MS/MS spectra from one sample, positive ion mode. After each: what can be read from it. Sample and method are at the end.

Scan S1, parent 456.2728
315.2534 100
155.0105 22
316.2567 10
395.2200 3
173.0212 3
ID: Ion formula C20H43NO8P+; adduct and structure open. Likely class: Glycerophospholipids. Eluted at 6.3 min.
Fragment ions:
  315.2534 C18H35O4+ loss of C2H8NO4P
  155.0105 C3H8O5P+

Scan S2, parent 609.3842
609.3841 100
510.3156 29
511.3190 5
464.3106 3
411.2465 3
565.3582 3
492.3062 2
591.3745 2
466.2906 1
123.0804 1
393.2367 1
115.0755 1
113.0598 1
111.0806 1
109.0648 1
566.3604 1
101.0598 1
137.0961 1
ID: C29H54N4NaO8+; most likely C29H54N4O8 as [M+Na]+. No structure assigned. Eluted at 6.4 min.
Fragment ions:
  609.3841 precursor
  591.3745 C29H52N4NaO7+ loss of H2O
  123.0804 C8H11O+

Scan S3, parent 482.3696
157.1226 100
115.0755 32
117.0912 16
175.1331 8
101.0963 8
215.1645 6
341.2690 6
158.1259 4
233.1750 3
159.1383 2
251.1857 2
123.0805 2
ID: C24H52NO8+; most likely C24H48O8 as [M+NH4]+. No structure assigned. Likely class: Organooxygen compounds. Eluted at 6.6 min.
Fragment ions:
  215.1645 C12H23O3+
  175.1331 C9H19O3+
  157.1226 C9H17O2+
  117.0912 C6H13O2+
  115.0755 C6H11O2+
  101.0963 C6H13O+
Structure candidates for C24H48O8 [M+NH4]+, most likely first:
  C=CCOCC(C)OCC(C)OCC(C)OCC(C)OCC(C)OCC(C)OCC(C)O (in silico), p=17%
  other, p=83%

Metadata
Species: Streptomyces sp.
MS platform: Q Exactive
Study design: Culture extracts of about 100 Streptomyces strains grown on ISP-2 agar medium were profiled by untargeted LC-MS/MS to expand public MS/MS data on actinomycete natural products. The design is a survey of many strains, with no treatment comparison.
Medium: ISP-2 agar
Time: 14 days
Extract: methanol
Material: culture extract
Method: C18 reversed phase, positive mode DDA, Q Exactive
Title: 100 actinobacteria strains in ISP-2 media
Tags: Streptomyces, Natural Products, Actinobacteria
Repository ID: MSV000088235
